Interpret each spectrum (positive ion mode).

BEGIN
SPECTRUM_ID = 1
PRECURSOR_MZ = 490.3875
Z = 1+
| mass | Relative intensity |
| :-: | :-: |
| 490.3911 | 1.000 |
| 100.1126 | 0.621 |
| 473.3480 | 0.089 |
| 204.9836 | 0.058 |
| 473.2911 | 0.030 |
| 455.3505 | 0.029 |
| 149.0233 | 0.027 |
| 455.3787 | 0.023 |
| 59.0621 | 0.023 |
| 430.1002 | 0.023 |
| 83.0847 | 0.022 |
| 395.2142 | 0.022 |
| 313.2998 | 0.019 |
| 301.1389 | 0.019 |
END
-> The ion is C30H52NO4+. Class: Steroids and steroid derivatives. Elutes at 203 s.
Fragment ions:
490.3911: precursor
455.3505: C30H47O3+ loss of H2O + NH3
149.0233: C8H5O3+
100.1126: C6H14N+

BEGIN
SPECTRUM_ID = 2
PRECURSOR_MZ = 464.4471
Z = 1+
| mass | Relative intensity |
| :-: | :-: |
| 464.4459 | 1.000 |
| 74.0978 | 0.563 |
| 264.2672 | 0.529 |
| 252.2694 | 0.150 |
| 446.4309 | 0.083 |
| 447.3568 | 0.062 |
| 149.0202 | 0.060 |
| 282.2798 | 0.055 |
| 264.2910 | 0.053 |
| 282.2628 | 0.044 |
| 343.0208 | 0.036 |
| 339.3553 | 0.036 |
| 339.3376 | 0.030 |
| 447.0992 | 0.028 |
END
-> Level 4: C30H58NO2+. Elutes at 331 s.
Fragment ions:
464.4459: precursor
446.4309: C30H56NO+ loss of H2O
282.2798: C18H36NO+
264.2672: C18H34N+
252.2694: C17H34N+
74.0978: C4H12N+

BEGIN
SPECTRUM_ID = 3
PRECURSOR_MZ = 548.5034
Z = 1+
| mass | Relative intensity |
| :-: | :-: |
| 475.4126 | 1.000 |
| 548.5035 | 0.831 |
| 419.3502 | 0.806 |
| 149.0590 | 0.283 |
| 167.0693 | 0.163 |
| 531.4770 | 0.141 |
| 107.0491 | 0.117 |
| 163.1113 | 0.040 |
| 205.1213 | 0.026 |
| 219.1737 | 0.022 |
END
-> The ion is C35H66NO3+. Class: Fatty Acyls. Elutes at 493 s.
Fragment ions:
548.5035: precursor
531.4770: C35H63O3+ loss of NH3
475.4126: C31H55O3+ loss of C4H11N
419.3502: C27H47O3+
167.0693: C9H11O3+
163.1113: C11H15O+
149.0590: C9H9O2+
107.0491: C7H7O+

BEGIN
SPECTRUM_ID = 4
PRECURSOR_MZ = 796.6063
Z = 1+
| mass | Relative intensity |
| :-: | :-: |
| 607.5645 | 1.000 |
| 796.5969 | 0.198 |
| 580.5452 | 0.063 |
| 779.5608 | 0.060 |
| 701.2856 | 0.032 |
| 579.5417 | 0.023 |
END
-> [M+NH4]+ of PG 36:0, C42H83O10P (rule-based lipid annotation). Elutes at 417 s.
Fragment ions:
796.5969: precursor
607.5645: C39H75O4+
580.5452: C40H70NO+

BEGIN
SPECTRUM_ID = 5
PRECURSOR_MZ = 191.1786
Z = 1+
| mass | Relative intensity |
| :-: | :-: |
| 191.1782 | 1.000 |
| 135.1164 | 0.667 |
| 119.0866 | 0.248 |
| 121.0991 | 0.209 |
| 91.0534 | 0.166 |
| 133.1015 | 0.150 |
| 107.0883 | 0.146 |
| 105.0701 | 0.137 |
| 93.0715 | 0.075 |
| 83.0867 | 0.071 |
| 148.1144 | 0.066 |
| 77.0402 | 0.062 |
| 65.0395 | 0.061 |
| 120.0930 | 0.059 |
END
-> The ion is C14H23+. Elutes at 50 s.
Fragment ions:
191.1782: precursor
135.1164: C10H15+ loss of C4H8
133.1015: C10H13+ loss of C4H10
119.0866: C9H11+ loss of C5H12
105.0701: C8H9+ loss of C6H14
93.0715: C7H9+ loss of C7H14
91.0534: C7H7+
83.0867: C6H11+
77.0402: C6H5+
65.0395: C5H5+

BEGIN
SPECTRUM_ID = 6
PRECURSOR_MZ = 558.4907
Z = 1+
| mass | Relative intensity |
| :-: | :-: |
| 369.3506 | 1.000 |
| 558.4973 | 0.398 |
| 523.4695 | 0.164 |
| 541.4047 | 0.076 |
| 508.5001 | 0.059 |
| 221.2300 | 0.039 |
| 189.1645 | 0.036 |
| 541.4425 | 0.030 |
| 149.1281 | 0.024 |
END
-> The ion is C36H64NO3+. Class: Steroids and steroid derivatives. Elutes at 482 s.
Fragment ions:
369.3506: C27H45+

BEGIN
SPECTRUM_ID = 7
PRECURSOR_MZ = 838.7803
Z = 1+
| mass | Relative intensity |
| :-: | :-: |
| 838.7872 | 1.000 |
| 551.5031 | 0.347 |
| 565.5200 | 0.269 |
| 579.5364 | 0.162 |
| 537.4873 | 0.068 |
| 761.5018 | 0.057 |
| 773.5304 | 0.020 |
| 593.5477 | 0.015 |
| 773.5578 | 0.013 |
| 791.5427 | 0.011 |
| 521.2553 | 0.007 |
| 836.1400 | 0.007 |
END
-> Likely formula C52H100O6 ([M+NH4]+, ion C52H104NO6+). Class: Glycerolipids. Elutes at 639 s.
Fragment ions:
838.7872: precursor
593.5477: C38H73O4+
579.5364: C37H71O4+
565.5200: C36H69O4+
551.5031: C35H67O4+
537.4873: C34H65O4+

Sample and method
Species: Mus musculus
Study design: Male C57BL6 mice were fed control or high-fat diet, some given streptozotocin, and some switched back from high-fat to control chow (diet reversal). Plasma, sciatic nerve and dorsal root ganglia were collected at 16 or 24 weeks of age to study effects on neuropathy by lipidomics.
Material: lipid standards
Strain: C57BL/6
Run type: standard
Study: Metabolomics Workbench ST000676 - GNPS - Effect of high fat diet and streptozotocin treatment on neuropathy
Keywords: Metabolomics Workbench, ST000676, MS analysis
